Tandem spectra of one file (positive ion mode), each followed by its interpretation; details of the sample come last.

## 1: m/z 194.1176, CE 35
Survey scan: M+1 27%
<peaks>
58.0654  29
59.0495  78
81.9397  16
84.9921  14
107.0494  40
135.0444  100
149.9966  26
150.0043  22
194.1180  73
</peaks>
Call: Ion formula C11H16NO2+; adduct and structure open. Confidence 1.00. Retention 14.8 min.
Chance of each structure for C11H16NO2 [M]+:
(4-carboxyphenyl)methyl-trimethylazanium, C[N+](C)(C)Cc1ccc(C(=O)O)cc1 0.33
something else 0.67
Peak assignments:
58.0654 C3H8N+
59.0495 C3H7O+
107.0494 C7H7O+ (C4H9NO lost)
135.0444 C8H7O2+ (C3H9N lost)
194.1180 C11H16NO2+ (precursor)

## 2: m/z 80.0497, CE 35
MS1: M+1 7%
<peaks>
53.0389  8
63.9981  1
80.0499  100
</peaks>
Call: Ion formula C5H6N+; adduct and structure open. May be an in-source fragment. Confidence 0.99. Retention 14.9 min.
Peak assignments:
53.0389 C4H5+ (HCN lost)
80.0499 C5H6N+ (precursor)

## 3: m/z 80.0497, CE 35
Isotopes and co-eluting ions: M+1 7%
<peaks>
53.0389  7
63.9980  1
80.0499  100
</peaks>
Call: Ion formula C5H6N+; adduct and structure open. May be an in-source fragment. Confidence 0.99. Retention 14.8 min.
Peak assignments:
53.0389 C4H5+ (HCN lost)
80.0499 C5H6N+ (precursor)

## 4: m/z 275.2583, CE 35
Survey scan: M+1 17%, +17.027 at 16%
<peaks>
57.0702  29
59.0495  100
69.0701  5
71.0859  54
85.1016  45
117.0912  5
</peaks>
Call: Ion C16H35O3+, likely [M+H]+ of C16H34O3; structure open. Confidence 0.99. Retention 14.8 min.
Chance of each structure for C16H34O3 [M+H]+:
1-(1-decoxypropan-2-yloxy)propan-2-ol, CCCCCCCCCCOCC(C)OCC(C)O 0.11
CC(C)CCCC(C)CCOCC(C)OCC(C)O (in silico) 0.08
something else 0.81
Peak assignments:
57.0702 C4H9+
59.0495 C3H7O+
69.0701 C5H9+
71.0859 C5H11+
85.1016 C6H13+
117.0912 C6H13O2+

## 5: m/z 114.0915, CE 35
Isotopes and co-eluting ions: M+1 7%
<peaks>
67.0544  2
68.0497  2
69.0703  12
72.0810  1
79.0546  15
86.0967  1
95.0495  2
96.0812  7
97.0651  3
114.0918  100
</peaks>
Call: Ion formula C6H12NO+; adduct and structure open. Confidence 1.00. Retention 14.8 min.
Peak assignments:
67.0544 C5H7+ (CH5NO lost)
68.0497 C4H6N+ (C2H6O lost)
69.0703 C5H9+ (CH3NO lost)
72.0810 C4H10N+ (C2H2O lost)
79.0546 C6H7+ (H2O + NH3 lost)
86.0967 C5H12N+ (CO lost)
96.0812 C6H10N+ (H2O lost)
97.0651 C6H9O+ (NH3 lost)
114.0918 C6H12NO+ (precursor)

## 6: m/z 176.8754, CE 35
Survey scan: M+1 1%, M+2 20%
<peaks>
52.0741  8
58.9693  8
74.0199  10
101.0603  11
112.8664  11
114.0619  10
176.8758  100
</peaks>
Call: Unassigned. Retention 14.8 min.

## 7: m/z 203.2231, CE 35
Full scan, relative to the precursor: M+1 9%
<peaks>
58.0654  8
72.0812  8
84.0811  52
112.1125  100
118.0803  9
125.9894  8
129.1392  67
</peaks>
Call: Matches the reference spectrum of Spermine. Formula C10H26N4, ion [M+H]+, structure C(N)CCNCCCCNCCCN. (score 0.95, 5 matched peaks). Retention 15.0 min.
Peak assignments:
58.0654 C3H8N+
72.0812 C4H10N+
84.0811 C5H10N+
129.1392 C7H17N2+ (piece *CCCCNCCCN)

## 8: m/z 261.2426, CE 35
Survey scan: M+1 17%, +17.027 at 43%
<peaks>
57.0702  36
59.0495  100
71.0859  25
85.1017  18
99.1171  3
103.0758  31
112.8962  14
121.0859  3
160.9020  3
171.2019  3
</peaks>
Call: Ion C15H33O3+, likely [M+H]+ of C15H32O3; structure open. Likely class: Organooxygen compounds. Confidence 0.97. Retention 14.8 min.
Chance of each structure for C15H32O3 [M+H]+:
1-[2-(2-methoxyethoxy)ethoxy]decane, CCCCCCCCCCOCCOCCOC 0.45
something else 0.55
Peak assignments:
57.0702 C4H9+
59.0495 C3H7O+
71.0859 C5H11+
85.1017 C6H13+
103.0758 C5H11O2+

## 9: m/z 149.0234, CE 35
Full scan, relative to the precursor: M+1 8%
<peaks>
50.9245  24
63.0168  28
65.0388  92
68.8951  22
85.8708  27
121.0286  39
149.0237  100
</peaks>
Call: Ion formula C8H5O3+; adduct and structure open. May be an in-source fragment. Confidence 1.00. Retention 14.9 min.
Peak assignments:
65.0388 C5H5+ (C3O3 lost)
121.0286 C7H5O2+ (CO lost)
149.0237 C8H5O3+ (precursor)

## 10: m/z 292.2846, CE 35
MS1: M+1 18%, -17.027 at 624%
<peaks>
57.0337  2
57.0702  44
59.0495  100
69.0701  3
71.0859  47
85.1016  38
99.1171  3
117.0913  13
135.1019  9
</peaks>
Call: Ion C16H38NO3+, likely [M+NH4]+ of C16H34O3; structure open. Confidence 0.95. Retention 14.8 min.
Peak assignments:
57.0702 C4H9+
59.0495 C3H7O+
71.0859 C5H11+
85.1016 C6H13+
117.0913 C6H13O2+
135.1019 C6H15O3+

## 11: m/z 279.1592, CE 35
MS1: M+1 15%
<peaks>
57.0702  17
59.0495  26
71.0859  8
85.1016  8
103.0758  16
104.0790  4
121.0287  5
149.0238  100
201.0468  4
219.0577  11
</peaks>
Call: Ion formula C16H23O4+; adduct and structure open. Likely class: Benzene and substituted derivatives. Confidence 1.00. Retention 14.8 min.
Chance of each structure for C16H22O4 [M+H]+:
Dibutyl phthalate, CCCCOC(=O)c1ccccc1C(=O)OCCCC 0.22
Octyl hydrogen phthalate, CCCCCCCCOC(=O)c1ccccc1C(=O)O 0.07
Diisobutyl phthalate, CC(C)COC(=O)c1ccccc1C(=O)OCC(C)C 0.06
something else 0.65
Peak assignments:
57.0702 C4H9+
59.0495 C3H7O+
71.0859 C5H11+
85.1016 C6H13+
103.0758 C5H11O2+
121.0287 C7H5O2+
149.0238 C8H5O3+

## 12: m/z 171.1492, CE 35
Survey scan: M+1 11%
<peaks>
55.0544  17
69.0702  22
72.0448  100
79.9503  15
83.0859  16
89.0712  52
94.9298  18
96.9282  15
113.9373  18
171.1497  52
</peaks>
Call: Ion C9H19N2O+, likely [M+H]+ of C9H18N2O; structure open. Confidence 0.97. Retention 14.9 min.
Chance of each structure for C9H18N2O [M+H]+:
3-Cyclohexyl-1,1-dimethylurea, CN(C)C(=O)NC1CCCCC1 0.38
something else 0.62
Peak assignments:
55.0544 C4H7+
69.0702 C5H9+
72.0448 C3H6NO+ (C6H13N lost)
83.0859 C6H11+ (C3H8N2O lost)
89.0712 C3H9N2O+ (C6H10 lost)
171.1497 C9H19N2O+ (precursor)

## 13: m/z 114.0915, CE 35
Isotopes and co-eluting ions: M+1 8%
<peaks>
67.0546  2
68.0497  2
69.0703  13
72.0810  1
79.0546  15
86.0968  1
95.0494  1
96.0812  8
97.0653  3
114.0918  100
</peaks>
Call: Ion formula C6H12NO+; adduct and structure open. Confidence 1.00. Retention 14.9 min.
Peak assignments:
67.0546 C5H7+ (CH5NO lost)
68.0497 C4H6N+ (C2H6O lost)
69.0703 C5H9+ (CH3NO lost)
72.0810 C4H10N+ (C2H2O lost)
79.0546 C6H7+ (H2O + NH3 lost)
86.0968 C5H12N+ (CO lost)
96.0812 C6H10N+ (H2O lost)
97.0653 C6H9O+ (NH3 lost)
114.0918 C6H12NO+ (precursor)

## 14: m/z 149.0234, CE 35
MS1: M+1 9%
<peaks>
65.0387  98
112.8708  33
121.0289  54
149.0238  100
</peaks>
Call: Ion formula C8H5O3+; adduct and structure open. May be an in-source fragment. Confidence 1.00. Retention 15.0 min.
Peak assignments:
65.0387 C5H5+ (C3O3 lost)
121.0289 C7H5O2+ (CO lost)
149.0238 C8H5O3+ (precursor)

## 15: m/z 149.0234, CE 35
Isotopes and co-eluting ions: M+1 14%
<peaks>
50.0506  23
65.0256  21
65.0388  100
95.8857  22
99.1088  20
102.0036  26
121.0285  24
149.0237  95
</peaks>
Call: Ion formula C8H5O3+; adduct and structure open. Confidence 0.99. Retention 14.8 min.
Peak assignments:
65.0388 C5H5+ (C3O3 lost)
121.0285 C7H5O2+ (CO lost)
149.0237 C8H5O3+ (precursor)

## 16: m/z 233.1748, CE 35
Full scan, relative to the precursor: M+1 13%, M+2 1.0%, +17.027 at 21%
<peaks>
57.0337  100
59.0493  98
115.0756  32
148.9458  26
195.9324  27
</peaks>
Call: Ion formula C12H25O4+; adduct and structure open. Confidence 0.97. Retention 14.8 min.
Chance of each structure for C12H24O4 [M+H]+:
1-(1-propan-2-yloxypropan-2-yloxy)propan-2-yl propanoate, CCC(=O)OC(C)COC(C)COC(C)C 0.08
1-(1-propoxypropan-2-yloxy)propan-2-yl propanoate, CCCOCC(C)OCC(C)OC(=O)CC (in silico) 0.07
CCC(=O)OCCCOCCCOC(C)C (in silico) 0.03
something else 0.82
Peak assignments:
57.0337 C3H5O+
59.0493 C3H7O+
115.0756 C6H11O2+

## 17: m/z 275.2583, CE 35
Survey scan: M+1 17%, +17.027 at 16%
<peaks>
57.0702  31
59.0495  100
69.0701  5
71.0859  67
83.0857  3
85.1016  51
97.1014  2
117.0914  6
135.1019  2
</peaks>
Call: Ion C16H35O3+, likely [M+H]+ of C16H34O3; structure open. Confidence 0.99. Retention 14.8 min.
Chance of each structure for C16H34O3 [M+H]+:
1-(1-decoxypropan-2-yloxy)propan-2-ol, CCCCCCCCCCOCC(C)OCC(C)O 0.11
CC(C)CCCC(C)CCOCC(C)OCC(C)O (in silico) 0.08
something else 0.81
Peak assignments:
57.0702 C4H9+
59.0495 C3H7O+
69.0701 C5H9+
71.0859 C5H11+
85.1016 C6H13+
117.0914 C6H13O2+

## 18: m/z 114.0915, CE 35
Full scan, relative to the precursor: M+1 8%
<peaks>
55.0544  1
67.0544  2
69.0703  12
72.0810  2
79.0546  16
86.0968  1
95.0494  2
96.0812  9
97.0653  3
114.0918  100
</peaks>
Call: Ion formula C6H12NO+; adduct and structure open. Confidence 1.00. Retention 15.0 min.
Peak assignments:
55.0544 C4H7+ (C2H5NO lost)
67.0544 C5H7+ (CH5NO lost)
69.0703 C5H9+ (CH3NO lost)
72.0810 C4H10N+ (C2H2O lost)
79.0546 C6H7+ (H2O + NH3 lost)
86.0968 C5H12N+ (CO lost)
96.0812 C6H10N+ (H2O lost)
97.0653 C6H9O+ (NH3 lost)
114.0918 C6H12NO+ (precursor)

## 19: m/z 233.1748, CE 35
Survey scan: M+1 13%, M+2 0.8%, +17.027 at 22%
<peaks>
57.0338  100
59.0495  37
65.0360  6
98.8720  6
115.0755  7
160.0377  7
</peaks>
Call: Ion formula C12H25O4+; adduct and structure open. Confidence 0.98. Retention 14.8 min.
Chance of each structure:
C=CCOCC(C)OCC(C)OCC(C)O as [M+H]+ 0.05
Tetrapropylene glycol, CC(O)COC(C)COC(C)COC(C)CO as [M+H-H2O]+ 0.05
something else 0.90
Peak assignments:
57.0338 C3H5O+
59.0495 C3H7O+
115.0755 C6H11O2+

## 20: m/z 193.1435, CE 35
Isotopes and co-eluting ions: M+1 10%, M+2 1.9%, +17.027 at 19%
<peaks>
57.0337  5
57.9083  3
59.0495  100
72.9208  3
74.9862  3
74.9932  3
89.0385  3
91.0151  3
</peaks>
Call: Ion formula C9H21O4+; adduct and structure open. Confidence 0.95. Retention 14.8 min.
Chance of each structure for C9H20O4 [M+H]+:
2-[2-(2-hydroxypropoxy)propoxy]propan-1-ol, CC(O)COC(C)COC(C)CO 0.26
3-[3-(3-hydroxypropoxy)propoxy]propan-1-ol, OCCCOCCCOCCCO 0.12
CC(CO)OCCCOCCCO (in silico) 0.04
something else 0.58
Peak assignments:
57.0337 C3H5O+
59.0495 C3H7O+

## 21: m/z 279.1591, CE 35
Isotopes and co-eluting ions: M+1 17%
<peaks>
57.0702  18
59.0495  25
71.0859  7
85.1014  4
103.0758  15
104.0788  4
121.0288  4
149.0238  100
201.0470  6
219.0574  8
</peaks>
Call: Level 4: C16H22O4 | [M+H]+. Retention 14.9 min.
Peak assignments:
57.0702 C4H9+
59.0495 C3H7O+
71.0859 C5H11+
85.1014 C6H13+
103.0758 C5H11O2+
149.0238 C8H5O3+

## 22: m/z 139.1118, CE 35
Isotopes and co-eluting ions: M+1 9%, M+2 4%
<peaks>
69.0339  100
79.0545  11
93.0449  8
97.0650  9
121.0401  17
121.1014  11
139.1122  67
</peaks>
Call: Ion formula C9H15O+; adduct and structure open. Confidence 0.99. Retention 14.9 min.
Peak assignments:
69.0339 C4H5O+ (C5H10 lost)
79.0545 C6H7+ (C3H8O lost)
97.0650 C6H9O+ (C3H6 lost)
121.1014 C9H13+ (H2O lost)
139.1122 C9H15O+ (precursor)

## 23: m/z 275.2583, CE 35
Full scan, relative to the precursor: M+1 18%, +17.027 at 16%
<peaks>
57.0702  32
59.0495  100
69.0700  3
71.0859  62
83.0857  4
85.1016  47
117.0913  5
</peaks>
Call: Ion C16H35O3+, likely [M+H]+ of C16H34O3; structure open. Confidence 0.99. Retention 14.9 min.
Chance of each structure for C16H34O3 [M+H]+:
1-(1-decoxypropan-2-yloxy)propan-2-ol, CCCCCCCCCCOCC(C)OCC(C)O 0.11
CC(C)CCCC(C)CCOCC(C)OCC(C)O (in silico) 0.08
something else 0.81
Peak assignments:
57.0702 C4H9+
59.0495 C3H7O+
71.0859 C5H11+
85.1016 C6H13+
117.0913 C6H13O2+

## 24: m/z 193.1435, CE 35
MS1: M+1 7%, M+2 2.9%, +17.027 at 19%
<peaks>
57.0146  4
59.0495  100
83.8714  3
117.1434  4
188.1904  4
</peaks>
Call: Ion formula C9H21O4+; adduct and structure open. Confidence 0.97. Retention 14.9 min.
Peak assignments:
59.0495 C3H7O+

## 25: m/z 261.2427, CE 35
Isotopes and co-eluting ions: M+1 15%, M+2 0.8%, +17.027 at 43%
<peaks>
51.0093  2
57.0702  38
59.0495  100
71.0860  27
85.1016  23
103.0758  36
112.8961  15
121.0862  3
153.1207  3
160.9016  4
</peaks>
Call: Ion C15H33O3+, likely [M+H]+ of C15H32O3; structure open. Likely class: Organooxygen compounds. Confidence 0.97. Retention 14.8 min.
Chance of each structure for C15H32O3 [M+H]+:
1-[2-(2-methoxyethoxy)ethoxy]decane, CCCCCCCCCCOCCOCCOC 0.45
something else 0.55
Peak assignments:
57.0702 C4H9+
59.0495 C3H7O+
71.0860 C5H11+
85.1016 C6H13+
103.0758 C5H11O2+

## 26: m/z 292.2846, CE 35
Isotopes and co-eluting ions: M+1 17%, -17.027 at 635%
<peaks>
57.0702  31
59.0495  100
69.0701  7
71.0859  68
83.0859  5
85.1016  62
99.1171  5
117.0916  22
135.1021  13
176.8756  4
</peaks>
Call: Ion C16H38NO3+, likely [M+NH4]+ of C16H34O3; structure open. Confidence 0.95. Retention 15.0 min.
Peak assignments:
57.0702 C4H9+
59.0495 C3H7O+
69.0701 C5H9+
71.0859 C5H11+
83.0859 C6H11+
85.1016 C6H13+
99.1171 C7H15+
117.0916 C6H13O2+
135.1021 C6H15O3+

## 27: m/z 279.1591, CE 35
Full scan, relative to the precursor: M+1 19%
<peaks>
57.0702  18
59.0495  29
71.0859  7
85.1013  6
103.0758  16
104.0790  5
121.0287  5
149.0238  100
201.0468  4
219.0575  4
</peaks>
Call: C16H23O4+ fits the precursor and fragments; [M+H]+ of C16H22O4. Structure not assigned. Retention 14.9 min.
Peak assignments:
57.0702 C4H9+
59.0495 C3H7O+
71.0859 C5H11+
85.1013 C6H13+
103.0758 C5H11O2+
121.0287 C7H5O2+
149.0238 C8H5O3+

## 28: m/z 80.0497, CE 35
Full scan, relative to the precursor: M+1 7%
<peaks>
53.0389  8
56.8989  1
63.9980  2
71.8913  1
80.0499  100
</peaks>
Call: Ion formula C5H6N+; adduct and structure open. May be an in-source fragment. Confidence 0.95. Retention 14.9 min.
Peak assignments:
53.0389 C4H5+ (HCN lost)
80.0499 C5H6N+ (precursor)

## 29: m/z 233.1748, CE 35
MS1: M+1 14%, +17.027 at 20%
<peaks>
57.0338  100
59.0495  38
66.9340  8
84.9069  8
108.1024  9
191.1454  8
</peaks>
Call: Ion formula C12H25O4+; adduct and structure open. Confidence 0.91. Retention 14.9 min.
Chance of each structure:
3-[3-(3-prop-2-enoxypropoxy)propoxy]propan-1-ol, C=CCOCCCOCCCOCCCO as [M+H]+ 0.05
Tetrapropylene glycol, CC(O)COC(C)COC(C)COC(C)CO as [M+H-H2O]+ 0.05
CC=COC(C)COCC(C)OCC(C)O as [M+H]+ (in silico) 0.04
something else 0.86
Peak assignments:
57.0338 C3H5O+
59.0495 C3H7O+

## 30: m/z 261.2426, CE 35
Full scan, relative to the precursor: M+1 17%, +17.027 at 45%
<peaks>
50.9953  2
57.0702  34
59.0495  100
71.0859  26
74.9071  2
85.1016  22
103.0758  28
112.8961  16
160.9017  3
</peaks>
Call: Ion C15H33O3+, likely [M+H]+ of C15H32O3; structure open. Confidence 0.97. Retention 14.9 min.
Chance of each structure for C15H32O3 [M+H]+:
1-[2-(2-methoxyethoxy)ethoxy]decane, CCCCCCCCCCOCCOCCOC 0.45
something else 0.55
Peak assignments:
57.0702 C4H9+
59.0495 C3H7O+
71.0859 C5H11+
85.1016 C6H13+
103.0758 C5H11O2+

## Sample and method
Organism or sample type: Vibrio cholerae
MS platform: Thermo Fusion Orbitrap
Material: bacterial cells
Strain: N16961 background
Method: hilic pos
Study: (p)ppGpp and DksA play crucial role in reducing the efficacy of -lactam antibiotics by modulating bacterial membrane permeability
